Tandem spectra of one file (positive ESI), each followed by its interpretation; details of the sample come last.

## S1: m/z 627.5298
strong (>30%): 341.3038 [C21H41O3+] 627.5325 [precursor]
medium (5-30%): 95.0849 [C7H11+] 119.0851 [C9H11+] 203.1788 [C15H23+] 133.1007 [C10H13+] 91.0536 [C7H7+] 109.1007 [C8H13+] 105.0694 [C8H9+] 93.0693 [C7H9+]
-> Likely formula C41H72O5 ([M+H-H2O]+, ion C41H71O4+). Class: Glycerolipids. Estimated probability 0.95. It comes off at 56.8 min.

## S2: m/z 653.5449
strong (>30%): 95.0850 [C7H11+] 91.0537 [C7H7+] 131.0852 [C10H11+] 105.0694 [C8H9+] 93.0694 [C7H9+] 119.0851 [C9H11+] 109.1008 [C8H13+] 117.0695 [C9H9+] 145.1008 [C11H13+] 133.1008 [C10H13+]
-> The ion is C43H73O4+. Class: Glycerolipids. Estimated probability 0.98. It comes off at 57.2 min.

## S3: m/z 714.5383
strong (>30%): 337.2728 [C21H37O3+]
medium (5-30%): 378.2760 [C19H41NO4P+] 280.2993 [C19H38N+] 351.2884 [C22H39O3+] 339.2884 [C21H39O3+] 325.2729 [C20H37O3+] 95.0851 [C7H11+] 109.1008 [C8H13+]
weak (<5%): 121.1009 123.1166
-> The ion is C40H77NO7P+. Class: Glycerophospholipids. Estimated probability 0.99. It comes off at 57.5 min.

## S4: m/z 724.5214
strong (>30%): 164.0080 [C2H8NNaO4P+] 120.9658 681.4813 [C37H71NaO7P+ loss of C2H5N] 279.2676 [C19H35O+] 441.2368 [C21H39NaO6P+] 561.5225 583.5045 [C37H68NaO3+]
medium (5-30%): 95.0851 [C7H11+] 135.1165 [C10H15+] 121.1009 [C9H13+]
-> The ion is C39H76NNaO7P+. Class: Glycerophospholipids. Estimated probability 0.95. It comes off at 57.9 min.

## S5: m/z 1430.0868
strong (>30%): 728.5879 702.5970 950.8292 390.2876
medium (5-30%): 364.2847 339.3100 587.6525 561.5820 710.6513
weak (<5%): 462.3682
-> No confident match or formula. It comes off at 58.1 min.

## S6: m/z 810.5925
strong (>30%): 146.9815 [C2H5NaO4P+] 627.5310 184.0729 605.5496 [C39H73O4+]
medium (5-30%): 751.5234 [C41H77NaO8P+ loss of C3H9N] 628.5343 606.5524 810.5966 [precursor]
weak (<5%): 467.2522 752.5273
-> Level 3: C44H86NO8P | [M+Na]+ | PC 36:1 or isomer. Only the total of carbons and double bonds is known. Compound class: phosphatidylcholine. It comes off at 58.5 min.

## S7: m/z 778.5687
strong (>30%): 387.2884 [C25H39O3+]
medium (5-30%): 392.2912 [C20H43NO4P+] 294.3148 [C20H40N+] 95.0850 [C7H11+]
weak (<5%): 119.0851 [C9H11+] 121.1008 [C9H13+] 93.0694 [C7H9+] 133.1008 [C10H13+] 91.0537 [C7H7+] 107.0850
-> The ion is C45H81NO7P+. Class: Glycerophospholipids. Estimated probability 1.00. It comes off at 58.8 min.

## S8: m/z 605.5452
strong (>30%): 605.5490 [precursor] 95.0850 [C7H11+]
medium (5-30%): 109.1008 [C8H13+] 265.2520 [C18H33O+] 97.1007 [C7H13+] 135.1165 [C10H15+] 123.1165 [C9H15+] 121.1008 [C9H13+] 111.1164 [C8H15+] 149.1322 [C11H17+]
-> Likely formula C39H74O5 ([M+H-H2O]+, ion C39H73O4+). Class: Glycerolipids. Estimated probability 0.95. It comes off at 58.8 min.

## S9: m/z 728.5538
strong (>30%): 337.2729 [C21H37O3+] 339.2887 [C21H39O3+] 95.0850 [C7H11+] 294.3149 [C20H40N+] 365.3040 [C23H41O3+]
medium (5-30%): 109.1008 [C8H13+] 266.2834 [C18H36N+] 392.2917 [C20H43NO4P+] 121.1009 [C9H13+] 123.1165 [C9H15+]
-> Likely formula C41H78NO7P ([M+H]+, ion C41H79NO7P+). Class: Glycerophospholipids. Estimated probability 0.97. It comes off at 59.0 min.

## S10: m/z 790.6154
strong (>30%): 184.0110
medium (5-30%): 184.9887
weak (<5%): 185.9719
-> Unknown. It comes off at 59.2 min.

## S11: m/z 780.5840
strong (>30%): 639.5687 [C43H75O3+] 388.2917
medium (5-30%): 356.2937 [C24H38NO+] 146.9814 389.2950 721.5124 [C42H74O7P+ loss of C3H9N] 387.2882 [C25H39O3+] 391.3195 [C25H43O3+] 184.0728 [C5H15NO4P+] 95.0849 [C7H11+]
-> The ion is C45H83NO7P+. Class: Glycerophospholipids. Estimated probability 0.91. It comes off at 59.3 min.

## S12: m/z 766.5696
strong (>30%): 361.2729 [C23H37O3+] 389.3038 [C25H41O3+] 406.3070 [C21H45NO4P+] 184.0729 [C5H15NO4P+]
medium (5-30%): 707.4969 [C41H72O7P+ loss of C3H9N] 668.4730 [C38H69O7P+•] 203.1789 [C15H23+] 378.2757 [C19H41NO4P+] 146.9815 375.2883 [C24H39O3+]
-> The ion is C44H81NO7P+. Class: Glycerophospholipids. Estimated probability 1.00. It comes off at 59.3 min.

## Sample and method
Source: Homo sapiens
Mass spectrometer: LTQ Orbitrap Velos
Sample: method: lipidomics, positive mode; treatment: MERS-CoV delta35 mutant infection; time: 0 hours; material: Calu-3 2B4 cells
Project: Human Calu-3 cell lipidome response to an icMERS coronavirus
